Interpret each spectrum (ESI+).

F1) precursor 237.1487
S [40-100%] at m/z 237.1486 [C14H21O3+ (precursor)] 219.1745 205.1227 [C13H17O2+ (loss of CH4O)] 191.1068 [C12H15O2+ (loss of C2H6O)] 177.1277 [C12H17O+ (loss of C2H4O2)] 163.1120 [C11H15O+ (loss of C3H6O2)] 121.1013 [C9H13+] 109.0286 [C6H5O2+] 95.0493 [C6H7O+].
M [10-40%] at m/z 109.1013 [C8H13+].
What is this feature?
Composition C14H21O3+; not identified further. (p = 1.00). tR 558 s.

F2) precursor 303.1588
S [40-100%] at m/z 303.1582 [C18H23O4+ (precursor)].
M [10-40%] at m/z 285.1850 285.1486 [C18H21O3+ (loss of H2O)] 268.1991 257.1539 [C17H21O2+ (loss of CH2O2)] 245.1540 [C16H21O2+ (loss of C2H2O2)] 243.1384 [C16H19O2+ (loss of C2H4O2)] 213.1277 [C15H17O+ (loss of C3H6O3)] 157.1013 [C12H13+] 119.0858 [C9H11+].
Identity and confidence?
Composition C18H23O4+; not identified further. Possibly formed in the source. (p = 0.94). tR 552 s.

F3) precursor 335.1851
S [40-100%] at m/z 335.1842 [C19H27O5+ (precursor)] 317.1743 [C19H25O4+ (loss of H2O)] 303.1591 [C18H23O4+ (loss of CH4O)] 155.1069 [C9H15O2+].
M [10-40%] at m/z 317.2113 285.1484 [C18H21O3+ (loss of CH6O2)] 257.1538 [C17H21O2+ (loss of C2H6O3)] 243.1385 [C16H19O2+ (loss of C3H8O3)] 215.1436 [C15H19O+] 107.0858 [C8H11+].
What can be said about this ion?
Composition C19H27O5+; not identified further. (p = 1.00). tR 547 s.

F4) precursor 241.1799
S [40-100%] at m/z 223.1697 [C14H23O2+ (loss of H2O)] 187.1484 [C14H19+ (loss of 3 H2O)] 133.1013.
M [10-40%] at m/z 241.1803 [C14H25O3+ (precursor)] 205.1590 [C14H21O+ (loss of 2 H2O)] 149.1328 [C11H17+ (loss of C3H8O3)] 139.1119 [C9H15O+] 121.1013 [C9H13+] 95.0857 [C7H11+] 81.0702 [C6H9+].
Annotation?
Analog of FA 18:2;O; mass difference -56.0626, -C4H8. That gives C14H24O3 ([M+H]+). Suggests C4H8 fewer (shorter chain). Treat the relationship as a lead only. tR 557 s.

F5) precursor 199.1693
S [40-100%] at m/z 85.0650 [C5H9O+].
M [10-40%] at m/z 181.1589 [C12H21O+ (loss of H2O)] 123.1169 [C9H15+ (loss of C3H8O2)] 99.0806 [C6H11O+] 81.0702 [C6H9+].
W [0-10%] at m/z 163.1484 [C12H19+ (loss of 2 H2O)] 127.1119 [C8H15O+ (loss of C4H8O)] 107.0857 [C8H11+ (loss of C4H12O2)] 95.0857 [C7H11+] 83.0858 [C6H11+].
Which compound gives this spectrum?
Composition C12H23O2+; not identified further. (p = 1.00). tR 558 s.

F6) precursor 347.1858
S [40-100%] at m/z 347.1848 [C20H27O5+ (precursor)].
M [10-40%] at m/z 329.1750 [C20H25O4+ (loss of H2O)] 315.1586 [C19H23O4+ (loss of CH4O)] 301.1797 [C19H25O3+ (loss of CH2O2)] 287.1647 [C18H23O3+ (loss of C2H4O2)] 283.1689 [C19H23O2+ (loss of CH2O2 + H2O)] 269.1538 [C18H21O2+ (loss of C2H6O3)] 155.1072 [C9H15O2+] 97.0286 [C5H5O2+] 95.0856 [C7H11+].
Identity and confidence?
Composition C20H27O5+; not identified further. (p = 0.99). tR 552 s.

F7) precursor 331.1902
S [40-100%] at m/z 331.1902 [C20H27O4+ (precursor)].
M [10-40%] at m/z 313.1794 [C20H25O3+ (loss of H2O)] 285.1848 [C19H25O2+ (loss of CH2O2)] 271.1693 [C18H23O2+ (loss of C2H4O2)] 267.1743 [C19H23O+ (loss of CH2O2 + H2O)] 211.1119 [C15H15O+] 171.1174 [C13H15+] 157.1018 [C12H13+] 107.0857 [C8H11+] 95.0857 [C7H11+].
Identity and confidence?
Composition C20H27O4+; not identified further. (p = 1.00). tR 547 s.

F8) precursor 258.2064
S [40-100%] at m/z 226.1806 [C13H24NO2+ (loss of CH4O)] 223.1697 [C14H23O2+ (loss of H2O + NH3)].
M [10-40%] at m/z 241.1801 [C14H25O3+ (loss of NH3)] 205.1589 [C14H21O+ (loss of 2 H2O + NH3)] 198.2218 180.1749 [C12H22N+ (loss of C2H6O3)] 163.1484 [C12H19+ (loss of C2H9NO3)] 123.0806 [C8H11O+] 121.1014 [C9H13+] 95.0857 [C7H11+].
Which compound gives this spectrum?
Composition C14H28NO3+; not identified further. (p = 1.00). tR 553 s.

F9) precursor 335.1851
S [40-100%] at m/z 303.1947 245.1539 [C16H21O2+ (loss of C3H6O3)].
M [10-40%] at m/z 335.1835 [C19H27O5+ (precursor)] 275.1221 271.1694 [C18H23O2+ (loss of CH2O2 + H2O)] 233.1540 [C15H21O2+] 213.1279 [C15H17O+] 201.1277 [C14H17O+] 149.0963 [C10H13O+] 85.0650 [C5H9O+].
What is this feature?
Composition C19H27O5+; not identified further. (p = 0.99). tR 553 s.

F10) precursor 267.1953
S [40-100%] at m/z 267.1956 [C16H27O3+ (precursor)] 249.1850 [C16H25O2+ (loss of H2O)] 95.0493 [C6H7O+].
M [10-40%] at m/z 235.1330 207.1747 [C14H23O+ (loss of C2H4O2)] 207.1017 107.0857 [C8H11+] 95.0857 [C7H11+] 93.0701 [C7H9+] 81.0702 [C6H9+].
Annotation?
Composition C16H27O3+; not identified further. (p = 1.00). tR 548 s.

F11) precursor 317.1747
S [40-100%] at m/z 317.1747 [C19H25O4+ (precursor)].
M [10-40%] at m/z 299.2007 299.1641 [C19H23O3+ (loss of H2O)] 271.1694 [C18H23O2+ (loss of CH2O2)] 257.1540 [C17H21O2+ (loss of C2H4O2)] 240.1105 133.1013 [C10H13+] 121.1014 [C9H13+] 109.1014 [C8H13+].
W [0-10%] at m/z 93.0700 [C7H9+].
What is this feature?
Composition C19H25O4+; not identified further. (p = 1.00). tR 552 s.

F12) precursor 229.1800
S [40-100%] at m/z 229.1801 [C13H25O3+ (precursor)] 109.1013 [C8H13+] 95.0856 [C7H11+] 83.0857 [C6H11+] 81.0701 [C6H9+].
M [10-40%] at m/z 175.1483 [C13H19+ (loss of 3 H2O)] 165.1640 [C12H21+ (loss of CH2O2 + H2O)] 135.1169 [C10H15+ (loss of C3H10O3)] 123.1169 [C9H15+] 97.1013 [C7H13+].
What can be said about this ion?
Level 3: related to the [M+H-H2O]+ ion of Brassylic acid, O=C(O)CCCCCCCCCCCC(=O)O, with +H2 (+2.0157 Da). Ion formula C13H25O3+. Reads as two more hydrogens (a reduced form). The scaffold is a hypothesis. tR 547 s.

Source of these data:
Source given for the study: environmental samples
Acquired on: Q-Exactive
Preparation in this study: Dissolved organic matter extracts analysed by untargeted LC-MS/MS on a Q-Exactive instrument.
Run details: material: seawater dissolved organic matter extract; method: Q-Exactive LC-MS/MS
Dataset: DOM Scripps Pier - 02162016
Accession: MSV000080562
